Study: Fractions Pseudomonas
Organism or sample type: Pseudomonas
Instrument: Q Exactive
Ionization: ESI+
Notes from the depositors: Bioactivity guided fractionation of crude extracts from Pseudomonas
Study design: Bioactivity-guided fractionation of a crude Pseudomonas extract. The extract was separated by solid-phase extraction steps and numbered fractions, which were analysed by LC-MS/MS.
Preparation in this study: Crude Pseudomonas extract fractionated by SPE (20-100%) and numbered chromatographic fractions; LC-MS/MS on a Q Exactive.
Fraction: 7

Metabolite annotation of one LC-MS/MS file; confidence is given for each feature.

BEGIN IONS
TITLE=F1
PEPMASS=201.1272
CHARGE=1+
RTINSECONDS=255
85.065 3
91.054 6 C7H7+ (C7H10O lost)
105.070 3
115.054 9 C9H7+ (C5H10O lost)
117.070 33 C9H9+ (C5H8O lost)
129.070 13 C10H9+ (C4H8O lost)
131.085 4
141.070 100 C11H9+ (C3H8O lost)
143.085 7 C11H11+ (C3H6O lost)
145.065 7 C10H9O+ (C4H8 lost)
145.101 2
153.070 2
154.078 2
155.085 55 C12H11+ (C2H6O lost)
157.101 3
159.080 3
159.117 4
165.070 2
168.093 6
183.082 4
183.117 62 C14H15+ (H2O lost)
201.128 13 C14H17O+ precursor
END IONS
Composition C14H17O+; not identified further.

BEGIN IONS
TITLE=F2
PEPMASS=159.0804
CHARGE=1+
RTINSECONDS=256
91.054 2 C7H7+ (C4H4O lost)
105.070 12 C8H9+ (C3H2O lost)
115.054 1
117.070 42 C9H9+ (C2H2O lost)
129.070 2 C10H9+ (CH2O lost)
131.085 9 C10H11+ (CO lost)
141.069 1
144.057 1
159.080 100 C11H11O+ precursor
END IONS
Composition C11H11O+; not identified further. May be an in-source fragment.

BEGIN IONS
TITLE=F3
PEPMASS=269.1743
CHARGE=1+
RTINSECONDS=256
93.070 11 C7H9+ (C8H16O4 lost)
95.085 37 C7H11+ (C8H14O4 lost)
107.049 19 C7H7O+ (C8H18O3 lost)
111.044 9 C6H7O2+ (C9H18O2 lost)
117.070 13 C9H9+ (C6H16O4 lost)
121.065 9 C8H9O+ (C7H16O3 lost)
123.044 9 C7H7O2+ (C8H18O2 lost)
127.112 10 C8H15O+ (C7H10O3 lost)
149.132 11 C11H17+ (C4H8O4 lost)
157.101 17 C12H13+ (C3H12O4 lost)
159.117 35 C12H15+ (C3H10O4 lost)
167.070 9 C9H11O3+ (C6H14O lost)
167.143 18 C11H19O+ (C4H6O3 lost)
173.132 15 C13H17+ (C2H8O4 lost)
175.111 10 C12H15O+ (C3H10O3 lost)
177.127 24 C12H17O+ (C3H8O3 lost)
195.138 67 C12H19O2+ (C3H6O2 lost)
219.138 17 C14H19O2+ (CH6O2 lost)
227.164 16 C13H23O3+ (C2H2O lost)
237.148 34 C14H21O3+ (CH4O lost)
241.180 8 C14H25O3+ (CO lost)
269.174 100 C15H25O4+ precursor
END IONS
Composition C15H25O4+; not identified further.

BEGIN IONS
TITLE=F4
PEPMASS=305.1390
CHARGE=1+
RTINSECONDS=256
101.023 4 C4H5O3+
115.039 12 C5H7O3+ (C12H14O2 lost)
129.070 4 C10H9+ (C7H12O5 lost)
131.085 2
141.070 2
143.049 2
143.085 4 C11H11+ (C6H10O5 lost)
144.056 2
155.085 2
157.065 9 C11H9O+ (C6H12O4 lost)
157.101 4
167.085 9 C13H11+ (C4H10O5 lost)
169.101 3
171.081 2
173.096 6 C12H13O+ (C5H8O4 lost)
185.096 100 C13H13O+ (C4H8O4 lost)
195.080 16 C14H11O+ (C3H10O4 lost)
209.096 4
213.091 71 C14H13O2+ (C3H8O3 lost)
237.090 4 C16H13O2+ (CH8O3 lost)
255.101 22 C16H15O3+ (CH6O2 lost)
273.112 4
END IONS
C17H21O5+; most likely C17H20O5 as [M+H]+. No structure assigned.

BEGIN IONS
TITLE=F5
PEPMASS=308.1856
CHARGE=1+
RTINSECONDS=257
129.070 10 C10H9+ (C7H17NO4 lost)
141.070 28 C11H9+ (C6H17NO4 lost)
143.085 4
153.070 2
155.085 31 C12H11+ (C5H15NO4 lost)
165.070 3
166.077 2
167.085 5 C13H11+ (C4H15NO4 lost)
169.101 27 C13H13+ (C4H13NO4 lost)
171.117 8 C13H15+ (C4H11NO4 lost)
179.085 30 C14H11+ (C3H15NO4 lost)
180.093 2
181.101 13 C14H13+ (C3H13NO4 lost)
183.080 10
195.117 21 C15H15+ (C2H11NO4 lost)
197.096 100 C14H13O+ (C3H13NO3 lost)
199.111 20 C14H15O+ (C3H11NO3 lost)
205.101 2
213.127 2
215.107 5 C14H15O2+ (C3H11NO2 lost)
223.112 4 C16H15O+ (CH11NO3 lost)
241.122 2
END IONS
C17H26NO4+; most likely C17H22O4 as [M+NH4]+. No structure assigned.

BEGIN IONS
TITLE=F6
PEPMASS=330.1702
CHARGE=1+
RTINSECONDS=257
81.070 8 C6H9+
86.096 15 C5H12N+
106.050 15 C3H8NO3+
117.070 4
126.055 17 C6H8NO2+
129.070 11 C10H9+
132.102 16 C6H14NO2+ (C13H10O2 lost)
141.070 20 C11H9+ (C8H15NO4 lost)
143.085 5 C11H11+ (C8H13NO4 lost)
155.085 18 C12H11+ (C7H13NO4 lost)
165.070 4 C13H9+ (C6H15NO4 lost)
169.101 17 C13H13+ (C6H11NO4 lost)
172.060 31 C7H10NO4+ (C12H14 lost)
179.086 6 C14H11+ (C5H13NO4 lost)
181.101 7 C14H13+ (C5H11NO4 lost)
183.117 14 C14H15+ (C5H9NO4 lost)
197.096 5 C14H13O+ (C5H11NO3 lost)
197.132 43 C15H17+ (C4H7NO4 lost)
207.117 22 C16H15+ (C3H9NO4 lost)
225.127 100 C16H17O+ (C3H7NO3 lost)
276.202 4
277.213 4
END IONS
Composition C19H24NO4+; not identified further.

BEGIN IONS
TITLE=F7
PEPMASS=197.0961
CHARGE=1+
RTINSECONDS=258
81.070 1
91.054 1
115.054 1
117.070 1
129.070 1
131.085 1
138.066 1
141.070 42 C11H9+ (C3H4O lost)
143.085 1
153.070 1
154.078 1
155.085 13 C12H11+ (C2H2O lost)
167.086 2
168.093 1
169.101 11 C13H13+ (CO lost)
178.078 2
179.085 32 C14H11+ (H2O lost)
197.096 100 C14H13O+ precursor
END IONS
Composition C14H13O+; not identified further.

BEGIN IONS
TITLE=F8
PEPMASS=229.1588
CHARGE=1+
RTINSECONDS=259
79.054 2
81.070 4
91.054 2
105.070 2
117.070 3
128.062 2
129.070 4 C10H9+ (C6H12O lost)
131.086 5 C10H11+ (C6H10O lost)
141.070 5 C11H9+ (C5H12O lost)
143.085 24 C11H11+ (C5H10O lost)
145.101 100 C11H13+ (C5H8O lost)
147.117 2
155.085 12 C12H11+ (C4H10O lost)
159.117 2
169.101 18 C13H13+ (C3H8O lost)
170.104 2
171.107 2
173.096 3
183.117 3
185.132 17 C14H17+ (C2H4O lost)
211.148 29 C16H19+ (H2O lost)
229.159 37 C16H21O+ precursor
END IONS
Composition C16H21O+; not identified further.

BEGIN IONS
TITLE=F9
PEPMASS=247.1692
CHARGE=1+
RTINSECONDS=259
91.054 8 C7H7+ (C9H16O2 lost)
105.070 100 C8H9+ (C8H14O2 lost)
113.060 18 C6H9O2+ (C10H14 lost)
117.070 4 C9H9+ (C7H14O2 lost)
129.070 4 C10H9+ (C6H14O2 lost)
131.085 5 C10H11+ (C6H12O2 lost)
141.070 4
143.085 16 C11H11+ (C5H12O2 lost)
145.101 53 C11H13+ (C5H10O2 lost)
147.117 12 C11H15+ (C5H8O2 lost)
155.085 7
157.101 6 C12H13+ (C4H10O2 lost)
159.117 7 C12H15+ (C4H8O2 lost)
169.101 18 C13H13+ (C3H10O2 lost)
173.096 3
175.112 4
185.132 9 C14H17+ (C2H6O2 lost)
187.112 18 C13H15O+ (C3H8O lost)
187.147 3
205.122 7 C13H17O2+ (C3H6 lost)
211.148 14 C16H19+ (2 H2O lost)
229.159 15 C16H21O+ (H2O lost)
END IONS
Composition C16H23O2+; not identified further.

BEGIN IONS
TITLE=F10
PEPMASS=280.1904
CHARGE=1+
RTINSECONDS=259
83.049 2
100.021 2
117.070 10 C9H9+ (C7H17NO3 lost)
129.070 1
141.070 3
143.085 13 C11H11+ (C5H15NO3 lost)
154.078 1
161.096 1
167.085 7 C13H11+ (C3H15NO3 lost)
169.101 100 C13H13+ (C3H13NO3 lost)
181.101 4 C14H13+ (C2H13NO3 lost)
183.117 4
187.112 1
194.109 2
209.132 50 C16H17+ (H9NO3 lost)
227.143 35 C16H19O+ (2 H2O + NH3 lost)
245.153 5 C16H21O2+ (H2O + NH3 lost)
263.164 15 C16H23O3+ (NH3 lost)
END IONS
Composition C16H26NO3+; not identified further.

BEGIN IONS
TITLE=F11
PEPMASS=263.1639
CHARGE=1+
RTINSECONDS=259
83.049 1
105.070 1
117.070 10 C9H9+ (C7H14O3 lost)
129.070 1
131.085 1
141.070 6 C11H9+ (C5H14O3 lost)
143.085 16 C11H11+ (C5H12O3 lost)
154.078 2
159.117 1
161.096 1
167.085 5 C13H11+ (C3H12O3 lost)
169.101 100 C13H13+ (C3H10O3 lost)
181.101 5 C14H13+ (C2H10O3 lost)
183.117 3
194.109 2
209.132 29 C16H17+ (3 H2O lost)
227.143 9 C16H19O+ (2 H2O lost)
245.153 1
END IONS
Composition C16H23O3+; not identified further.

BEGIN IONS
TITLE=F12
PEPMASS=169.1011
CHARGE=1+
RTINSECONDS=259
86.956 1
91.054 1
115.054 1
128.062 4
129.070 2 C10H9+ (C3H4 lost)
141.070 43 C11H9+ (C2H4 lost)
153.070 2 C12H9+ (CH4 lost)
154.078 35 C12H10+•
167.086 3
169.101 100 C13H13+ precursor
END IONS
Composition C13H13+; not identified further.

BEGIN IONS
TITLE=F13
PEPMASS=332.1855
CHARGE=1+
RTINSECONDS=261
85.065 5 C5H9O+
88.039 12 C3H6NO2+
106.050 100 C3H8NO3+
112.076 8 C6H10NO+
113.079 6
117.070 5 C9H9+
128.062 3
131.085 4
143.085 62 C11H11+ (C8H15NO4 lost)
144.089 3
145.101 3
155.085 3
167.085 3
171.080 3
181.101 3
183.116 3
199.147 4
209.132 15 C16H17+ (C3H9NO4 lost)
227.143 20 C16H19O+ (C3H7NO3 lost)
279.232 3
314.175 3
332.186 5 C19H26NO4+ precursor
END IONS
Composition C19H26NO4+; not identified further.

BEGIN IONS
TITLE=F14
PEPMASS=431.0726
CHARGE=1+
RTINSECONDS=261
121.028 1
128.983 2
137.005 36 C7H5OS+
178.032 2
190.032 2
206.027 41 C10H8NO2S+
207.035 2
208.042 100 C10H10NO2S+
248.020 1
265.046 1
275.030 2
366.049 2
367.057 7 C19H15N2O2S2+ (CH2O2 + H2O lost)
395.051 5 C20H15N2O3S2+ (2 H2O lost)
413.062 17 C20H17N2O4S2+ (H2O lost)
431.073 1 C20H19N2O5S2+ precursor
END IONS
C20H19N2O5S2+; most likely C20H18N2O5S2 as [M+H]+. No structure assigned.

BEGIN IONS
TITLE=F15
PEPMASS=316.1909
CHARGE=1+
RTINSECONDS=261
76.040 3
79.054 1
90.055 97 C3H8NO2+
97.065 1
128.062 5
131.085 2
143.085 100 C11H11+ (C8H15NO3 lost)
145.101 2
157.101 2
167.085 4
171.080 5 C12H11O+ (C7H15NO2 lost)
178.031 1
180.027 1
181.101 3
183.117 3
199.148 4 C15H19+ (C4H7NO3 lost)
209.132 16 C16H17+ (C3H9NO3 lost)
227.143 32 C16H19O+ (C3H7NO2 lost)
270.185 3
316.192 4 C19H26NO3+ precursor
END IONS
Composition C19H26NO3+; not identified further.

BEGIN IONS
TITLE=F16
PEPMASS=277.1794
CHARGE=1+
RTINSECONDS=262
81.070 13 C6H9+ (C11H16O3 lost)
95.085 4
100.021 4
107.085 3
109.065 7 C7H9O+ (C10H16O2 lost)
111.044 12 C6H7O2+ (C11H18O lost)
119.085 3
121.101 4
125.060 3
133.101 4
135.117 4
137.060 100 C8H9O2+ (C9H16O lost)
147.117 5 C11H15+ (C6H10O3 lost)
149.096 3
161.096 5 C11H13O+ (C6H12O2 lost)
163.112 3
175.112 5 C12H15O+ (C5H10O2 lost)
203.179 6 C15H23+ (C2H2O3 lost)
213.164 3
231.174 7 C16H23O+ (CH2O2 lost)
249.185 3
277.180 7 C17H25O3+ precursor
END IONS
Composition C17H25O3+; not identified further.

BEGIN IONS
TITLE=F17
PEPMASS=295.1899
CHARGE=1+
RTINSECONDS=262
81.070 9 C6H9+
95.086 5 C7H11+
107.085 4
109.065 4 C7H9O+ (C10H18O3 lost)
111.044 14 C6H7O2+ (C11H20O2 lost)
121.101 5 C9H13+ (C8H14O4 lost)
130.032 19
135.117 7 C10H15+ (C7H12O4 lost)
137.060 100 C8H9O2+ (C9H18O2 lost)
142.032 12
147.117 6 C11H15+ (C6H12O4 lost)
149.096 4 C10H13O+ (C7H14O3 lost)
161.096 6 C11H13O+ (C6H14O3 lost)
163.112 5 C11H15O+ (C6H12O3 lost)
175.112 6 C12H15O+ (C5H12O3 lost)
176.020 9
203.179 9 C15H23+ (C2H4O4 lost)
231.174 13 C16H23O+ (CH2O2 + H2O lost)
249.185 11 C16H25O2+ (CH2O2 lost)
277.180 39 C17H25O3+ (H2O lost)
277.215 5
295.190 13 C17H27O4+ precursor
END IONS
Composition C17H27O4+; not identified further.

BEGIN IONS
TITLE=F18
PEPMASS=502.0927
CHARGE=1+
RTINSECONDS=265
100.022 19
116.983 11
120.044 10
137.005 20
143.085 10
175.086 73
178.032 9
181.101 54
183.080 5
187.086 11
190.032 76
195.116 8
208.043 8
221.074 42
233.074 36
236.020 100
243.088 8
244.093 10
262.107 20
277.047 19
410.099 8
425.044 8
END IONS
No confident match or formula.

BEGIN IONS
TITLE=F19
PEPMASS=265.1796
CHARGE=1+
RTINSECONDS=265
79.054 7 C6H7+ (C10H18O3 lost)
81.070 6 C6H9+ (C10H16O3 lost)
85.101 13 C6H13+ (C10H12O3 lost)
86.006 8
97.065 25 C6H9O+ (C10H16O2 lost)
99.014 5
100.021 34
107.085 9 C8H11+ (C8H14O3 lost)
111.044 11 C6H7O2+ (C10H18O lost)
111.080 6 C7H11O+ (C9H14O2 lost)
112.021 11
120.044 5
137.005 18
146.009 12
153.091 54 C9H13O2+ (C7H12O lost)
155.107 8 C9H15O2+ (C7H10O lost)
167.106 6 C10H15O2+ (C6H10O lost)
180.048 36
190.032 6
209.190 14 C14H25O+ (C2O2 lost)
237.185 100 C15H25O2+ (CO lost)
265.179 38 C16H25O3+ precursor
END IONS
Composition C16H25O3+; not identified further.

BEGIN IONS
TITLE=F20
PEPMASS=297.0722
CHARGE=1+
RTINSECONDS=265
86.990 2
87.026 14 C4H7S+
90.037 2
92.053 7 C3H10NS+
102.037 71 C4H8NS+ (C9H9NO2S lost)
116.053 12 C5H10NS+ (C8H7NO2S lost)
118.032 22 C4H8NOS+ (C9H9NOS lost)
118.962 3 C3H3OS2+ (C10H14N2O lost)
120.044 3
137.005 1
144.048 78 C6H10NOS+ (C7H7NOS lost)
146.993 9 C5H7OS2+ (C8H10N2O lost)
175.087 3 C10H11N2O+ (C3H6OS2 lost)
178.032 67 C9H8NOS+ (C4H9NOS lost)
190.032 5 C10H8NOS+ (C3H9NOS lost)
206.027 19 C10H8NO2S+ (C3H9NS lost)
219.059 5 C11H11N2OS+ (C2H6OS lost)
221.074 3
237.069 8 C11H13N2O2S+ (C2H4S lost)
240.015 3
279.062 60 C13H15N2OS2+ (H2O lost)
297.072 100 C13H17N2O2S2+ precursor
END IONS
C13H17N2O2S2+; most likely C13H16N2O2S2 as [M+H]+. No structure assigned.

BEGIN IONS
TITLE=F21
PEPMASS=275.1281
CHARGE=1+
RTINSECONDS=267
91.054 5 C7H7+ (C9H12O4 lost)
129.070 6 C10H9+ (C6H10O4 lost)
131.085 100 C10H11+ (C6H8O4 lost)
143.085 5 C11H11+ (C5H8O4 lost)
153.070 4 C12H9+ (C4H10O4 lost)
155.085 10 C12H11+ (C4H8O4 lost)
159.080 32 C11H11O+ (C5H8O3 lost)
161.096 5 C11H13O+ (C5H6O3 lost)
169.101 9 C13H13+ (C3H6O4 lost)
171.081 9 C12H11O+ (C4H8O3 lost)
173.060 6 C11H9O2+ (C5H10O2 lost)
173.096 5 C12H13O+ (C4H6O3 lost)
179.085 4 C14H11+ (C2H8O4 lost)
187.112 7 C13H15O+ (C3H4O3 lost)
193.101 5 C15H13+ (CH6O4 lost)
197.096 11 C14H13O+ (C2H6O3 lost)
211.111 5 C15H15O+ (CH2O2 + H2O lost)
213.090 13 C14H13O2+ (C2H6O2 lost)
215.107 19 C14H15O2+ (C2H4O2 lost)
231.138 5 C15H19O2+ (CO2 lost)
257.117 15 C16H17O3+ (H2O lost)
275.128 34 C16H19O4+ precursor
END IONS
Composition C16H19O4+; not identified further.

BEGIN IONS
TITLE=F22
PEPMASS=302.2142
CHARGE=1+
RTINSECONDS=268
79.054 3
81.070 36 C6H9+
83.086 17 C6H11+
91.054 6 C7H7+
93.070 8 C7H9+
95.085 35 C7H11+
97.101 10 C7H13+
107.085 14 C8H11+ (C8H21NO2S lost)
109.101 38 C8H13+ (C8H19NO2S lost)
119.085 11 C9H11+ (C7H21NO2S lost)
121.101 7 C9H13+ (C7H19NO2S lost)
123.080 6 C8H11O+ (C8H21NOS lost)
123.117 12 C9H15+ (C7H17NO2S lost)
133.101 16 C10H13+ (C6H19NO2S lost)
137.096 4
147.117 8 C11H15+ (C5H17NO2S lost)
161.132 6 C12H17+ (C4H15NO2S lost)
163.148 7 C12H19+ (C4H13NO2S lost)
165.164 100 C12H21+ (C4H11NO2S lost)
189.163 39 C14H21+ (C2H11NO2S lost)
207.174 22 C14H23O+ (C2H9NOS lost)
285.187 47 C16H29O2S+ (NH3 lost)
END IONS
Composition C16H32NO2S+; not identified further.

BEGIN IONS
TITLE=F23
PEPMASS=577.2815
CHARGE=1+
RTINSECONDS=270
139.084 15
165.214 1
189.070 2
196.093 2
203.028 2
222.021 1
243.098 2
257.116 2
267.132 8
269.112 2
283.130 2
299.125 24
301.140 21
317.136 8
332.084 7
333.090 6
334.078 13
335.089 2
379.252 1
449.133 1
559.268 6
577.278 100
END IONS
No confident match or formula.

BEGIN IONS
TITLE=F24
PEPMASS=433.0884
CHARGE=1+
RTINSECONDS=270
120.044 6 C7H6NO+
121.028 4
137.005 17 C7H5OS+
178.032 8 C9H8NOS+
190.032 2
206.027 1
208.043 100 C10H10NO2S+
210.037 2
295.056 5 C13H15N2O2S2+ (C7H6O3 lost)
415.078 27 C20H19N2O4S2+ (H2O lost)
433.089 3 C20H21N2O5S2+ precursor
END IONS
C20H21N2O5S2+; most likely C20H20N2O5S2 as [M+H]+. No structure assigned.

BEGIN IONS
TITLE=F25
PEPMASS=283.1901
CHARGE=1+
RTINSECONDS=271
79.054 2
85.101 5 C6H13+ (C10H14O4 lost)
97.065 11 C6H9O+ (C10H18O3 lost)
107.085 3
111.044 4 C6H7O2+ (C10H20O2 lost)
111.080 2
153.091 30 C9H13O2+ (C7H14O2 lost)
155.107 4 C9H15O2+ (C7H12O2 lost)
167.107 3
173.071 3
188.094 36
189.099 2
190.101 4
195.138 3
201.102 33
203.108 4
209.190 9 C14H25O+ (C2H2O3 lost)
235.090 21
237.085 20
237.185 70 C15H25O2+ (CH2O2 lost)
265.179 100 C16H25O3+ (H2O lost)
283.189 2 C16H27O4+ precursor
END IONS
C16H27O4+; most likely C16H26O4 as [M+H]+. No structure assigned.
